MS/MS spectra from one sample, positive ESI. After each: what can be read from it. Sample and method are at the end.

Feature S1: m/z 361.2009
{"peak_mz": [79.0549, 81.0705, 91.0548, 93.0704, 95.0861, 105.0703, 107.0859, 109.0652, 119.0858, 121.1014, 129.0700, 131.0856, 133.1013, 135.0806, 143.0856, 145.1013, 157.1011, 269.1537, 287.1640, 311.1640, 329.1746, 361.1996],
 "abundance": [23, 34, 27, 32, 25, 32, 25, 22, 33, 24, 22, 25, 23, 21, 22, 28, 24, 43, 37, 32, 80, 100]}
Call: Composition C21H29O5+; not identified further. RT = 8.7 min.
Annotated peaks: 79.0549 C6H7+; 81.0705 C6H9+; 91.0548 C7H7+; 93.0704 C7H9+; 95.0861 C7H11+; 105.0703 C8H9+; 107.0859 C8H11+; 109.0652 C7H9O+; 119.0858 C9H11+; 129.0700 C10H9+; 143.0856 C11H11+; 157.1011 C12H13+; 269.1537 C18H21O2+ (loss of C3H8O3); 287.1640 C18H23O3+ (loss of C3H6O2); 311.1640 C20H23O3+ (loss of CH6O2); 329.1746 C20H25O4+ (loss of CH4O); 361.1996 C21H29O5+ precursor

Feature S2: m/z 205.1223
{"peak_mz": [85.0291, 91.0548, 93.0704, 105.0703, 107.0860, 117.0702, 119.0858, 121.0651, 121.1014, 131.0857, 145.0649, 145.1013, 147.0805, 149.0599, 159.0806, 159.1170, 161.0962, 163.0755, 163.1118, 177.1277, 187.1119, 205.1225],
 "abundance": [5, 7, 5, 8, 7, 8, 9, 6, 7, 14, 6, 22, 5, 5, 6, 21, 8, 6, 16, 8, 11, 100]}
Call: Composition C13H17O2+; not identified further. RT = 8.7 min.
Annotated peaks: 85.0291 C4H5O2+; 91.0548 C7H7+; 93.0704 C7H9+; 105.0703 C8H9+; 107.0860 C8H11+ (loss of C5H6O2); 117.0702 C9H9+ (loss of C4H8O2); 119.0858 C9H11+ (loss of C4H6O2); 121.0651 C8H9O+ (loss of C5H8O); 145.0649 C10H9O+ (loss of C3H8O); 147.0805 C10H11O+ (loss of C3H6O); 149.0599 C9H9O2+ (loss of C4H8); 159.0806 C11H11O+ (loss of C2H6O); 159.1170 C12H15+ (loss of CH2O2); 161.0962 C11H13O+ (loss of C2H4O); 163.0755 C10H11O2+ (loss of C3H6); 163.1118 C11H15O+ (loss of C2H2O); 177.1277 C12H17O+ (loss of CO); 187.1119 C13H15O+ (loss of H2O); 205.1225 C13H17O2+ precursor

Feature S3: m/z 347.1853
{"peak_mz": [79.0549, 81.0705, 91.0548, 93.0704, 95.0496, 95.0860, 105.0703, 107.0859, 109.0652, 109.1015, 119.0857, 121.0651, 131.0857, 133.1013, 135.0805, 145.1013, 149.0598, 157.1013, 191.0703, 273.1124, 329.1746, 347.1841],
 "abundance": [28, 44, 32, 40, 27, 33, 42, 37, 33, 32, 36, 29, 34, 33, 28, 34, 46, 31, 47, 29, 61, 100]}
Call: Composition C20H27O5+; not identified further. RT = 8.7 min.
Annotated peaks: 79.0549 C6H7+; 81.0705 C6H9+; 91.0548 C7H7+; 93.0704 C7H9+; 95.0496 C6H7O+; 95.0860 C7H11+; 105.0703 C8H9+; 107.0859 C8H11+; 109.0652 C7H9O+; 109.1015 C8H13+; 119.0857 C9H11+; 121.0651 C8H9O+; 149.0598 C9H9O2+; 157.1013 C12H13+; 191.0703 C11H11O3+; 273.1124 C16H17O4+ (loss of C4H10O); 329.1746 C20H25O4+ (loss of H2O); 347.1841 C20H27O5+ precursor

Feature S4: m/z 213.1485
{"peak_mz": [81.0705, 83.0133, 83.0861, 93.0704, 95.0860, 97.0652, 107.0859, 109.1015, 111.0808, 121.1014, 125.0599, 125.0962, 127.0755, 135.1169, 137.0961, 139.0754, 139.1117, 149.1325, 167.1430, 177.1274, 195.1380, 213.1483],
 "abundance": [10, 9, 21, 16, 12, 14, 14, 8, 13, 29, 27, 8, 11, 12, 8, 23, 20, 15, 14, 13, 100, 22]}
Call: Likely formula C12H20O3 ([M+H]+, ion C12H21O3+). RT = 8.7 min.
Annotated peaks: 81.0705 C6H9+; 83.0133 C4H3O2+; 83.0861 C6H11+; 93.0704 C7H9+; 95.0860 C7H11+; 97.0652 C6H9O+; 107.0859 C8H11+; 109.1015 C8H13+; 111.0808 C7H11O+; 125.0599 C7H9O2+ (loss of C5H12O); 125.0962 C8H13O+ (loss of C4H8O2); 127.0755 C7H11O2+ (loss of C5H10O); 135.1169 C10H15+ (loss of C2H6O3); 137.0961 C9H13O+ (loss of C3H8O2); 139.0754 C8H11O2+ (loss of C4H10O); 139.1117 C9H15O+ (loss of C3H6O2); 149.1325 C11H17+ (loss of CH2O2 + H2O); 167.1430 C11H19O+ (loss of CH2O2); 177.1274 C12H17O+ (loss of 2 H2O); 195.1380 C12H19O2+ (loss of H2O); 213.1483 C12H21O3+ precursor

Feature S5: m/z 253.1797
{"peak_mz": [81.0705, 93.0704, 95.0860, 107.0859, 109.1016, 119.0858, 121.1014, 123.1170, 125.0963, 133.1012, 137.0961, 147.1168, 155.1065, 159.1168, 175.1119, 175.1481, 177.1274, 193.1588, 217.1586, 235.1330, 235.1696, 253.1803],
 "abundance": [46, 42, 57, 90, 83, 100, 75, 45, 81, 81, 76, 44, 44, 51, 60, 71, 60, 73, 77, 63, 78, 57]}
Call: Likely formula C15H24O3 ([M+H]+, ion C15H25O3+). RT = 8.7 min.
Annotated peaks: 81.0705 C6H9+; 93.0704 C7H9+; 95.0860 C7H11+; 107.0859 C8H11+; 109.1016 C8H13+; 119.0858 C9H11+; 123.1170 C9H15+; 125.0963 C8H13O+; 137.0961 C9H13O+; 147.1168 C11H15+; 155.1065 C9H15O2+ (loss of C6H10O); 159.1168 C12H15+ (loss of C3H10O3); 175.1119 C12H15O+ (loss of C3H10O2); 175.1481 C13H19+ (loss of C2H6O3); 177.1274 C12H17O+ (loss of C3H8O2); 193.1588 C13H21O+ (loss of C2H4O2); 217.1586 C15H21O+ (loss of 2 H2O); 235.1696 C15H23O2+ (loss of H2O); 253.1803 C15H25O3+ precursor

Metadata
Source given for the study: environmental samples
MS platform: Q Exactive
Material: seawater dissolved organic matter
Method: positive mode
Extract: PPL solid-phase extraction
Project: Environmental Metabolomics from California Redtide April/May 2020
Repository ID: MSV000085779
